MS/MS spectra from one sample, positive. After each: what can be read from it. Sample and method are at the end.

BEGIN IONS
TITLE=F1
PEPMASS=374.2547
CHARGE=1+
93.070 24 C7H9+
99.044 73 C5H7O2+
107.086 32 C8H11+
123.081 25 C8H11O+
125.096 47 C8H13O+
127.075 23 C7H11O2+
127.112 24 C8H15O+
153.091 37 C9H13O2+
155.107 28 C9H15O2+
211.133 100 C12H19O3+
275.201 32 C18H27O2+
293.175 26 C17H25O4+
293.211 42 C18H29O3+
311.221 23 C18H31O4+
END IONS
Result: Likely formula C19H32O6 ([M+NH4]+, ion C19H36NO6+). (p = 0.92). Retention time: 152 s.

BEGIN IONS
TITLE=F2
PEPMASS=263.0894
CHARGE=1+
87.044 9 C4H7O2+
89.023 5 C3H5O3+
95.086 5 C7H11+
97.029 5 C5H5O2+
99.044 9 C5H7O2+
161.096 5 C11H13O+
167.094 8
176.107 17
180.102 9
204.102 7
231.063 100 C11H12NaO4+
232.066 12
246.113 8
263.089 96 C12H16NaO5+ (precursor)
END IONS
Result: Likely formula C12H16O5 ([M+Na]+, ion C12H16NaO5+). (p = 0.96). Retention time: 152 s.

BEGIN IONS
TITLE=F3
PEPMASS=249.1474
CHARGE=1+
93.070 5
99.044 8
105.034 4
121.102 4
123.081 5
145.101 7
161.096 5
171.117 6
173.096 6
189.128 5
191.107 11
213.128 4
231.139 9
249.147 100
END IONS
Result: No annotation. Retention time: 151 s.

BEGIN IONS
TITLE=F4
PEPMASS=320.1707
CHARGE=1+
79.055 7 C6H7+
81.070 21 C6H9+
95.086 9 C7H11+
105.070 5 C8H9+
123.081 100 C8H11O+
124.084 8
183.102 43 C10H15O3+
184.106 5
283.242 4
END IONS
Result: Likely formula C14H22O7 ([M+NH4]+, ion C14H26NO7+). (p = 0.99). Retention time: 154 s.
Structure candidates for C14H22O7 [M+NH4]+, most likely first: (3,4-diacetyloxy-5,6-dimethyloxan-2-yl)methyl acetate, CC(=O)OCC1OC(C)C(C)C(OC(C)=O)C1OC(C)=O 10%; CC(=O)OCC1OC(C)C(OC(C)=O)C(OC(C)=O)C1C 3%; not listed 87%

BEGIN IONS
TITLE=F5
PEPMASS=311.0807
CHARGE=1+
92.050 18 C6H6N+
108.045 30 C6H6NO+
154.061 3 C6H8N3O2+
155.069 5
156.012 64 C6H6NO2S+
156.077 69 C6H10N3O2+
157.015 4
157.081 5
218.023 11 C6H8N3O4S+
245.104 17 C12H13N4O2+
311.081 100 C12H15N4O4S+ (precursor)
END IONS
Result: Sulfadimethoxine, C12H14N4O4S, [M+H]+, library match (level 2). SMILES c1(N)ccc(S(=O)(=O)Nc2cc(OC)nc(OC)n2)cc1 Could also be Sulfadoxine (COc1ncnc(NS(=O)(=O)c2ccc(N)cc2)c1OC). Retention time: 154 s.

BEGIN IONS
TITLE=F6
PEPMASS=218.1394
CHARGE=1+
81.070 7 C6H9+
87.044 6 C4H7O2+
95.086 14 C7H11+
99.044 4 C5H7O2+
113.096 62 C7H13O+
114.100 5
123.081 17 C8H11O+
141.091 100 C8H13O2+
142.095 11
149.013 5
159.117 5
177.007 4
178.065 6
201.112 28 C10H17O4+
END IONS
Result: Likely formula C10H16O4 ([M+NH4]+, ion C10H20NO4+). (p = 0.98). Retention time: 152 s.

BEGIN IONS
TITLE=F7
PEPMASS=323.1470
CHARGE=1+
59.050 6 C3H7O+
81.070 5 C6H9+
95.086 5 C7H11+
97.065 5 C6H9O+
99.044 7 C5H7O2+
107.086 5 C8H11+
109.065 6 C7H9O+
111.081 5 C7H11O+
123.080 6 C8H11O+
125.096 5 C8H13O+
135.081 9 C9H11O+
153.091 5 C9H13O2+
306.207 6
323.147 100 C15H24NaO6+ (precursor)
END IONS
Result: Ion formula C15H24NaO6+; adduct and structure open. Another ion of the same compound would help confirm this. (p = 0.97). Retention time: 150 s.

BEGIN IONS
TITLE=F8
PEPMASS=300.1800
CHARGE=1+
85.029 49 C4H5O2+
95.086 22 C7H11+
99.044 42 C5H7O2+
107.049 51 C7H7O+
135.117 29 C10H15+
149.060 56 C9H9O2+
163.112 55 C11H15O+
183.102 79 C10H15O3+
205.123 27 C13H17O2+
223.133 59 C13H19O3+
227.128 74 C12H19O4+
247.133 41 C15H19O3+
265.144 100 C15H21O4+
283.154 65 C15H23O5+
END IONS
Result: Lipid: CAR 8:2;O (C15H25NO5, [M+H]+). Retention time: 153 s.

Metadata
Organism: Homo sapiens
MS platform: Q Exactive
Material: feces
Time: day 2
Method: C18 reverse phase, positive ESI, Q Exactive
Extract: ethanol-water (9:1)
Repository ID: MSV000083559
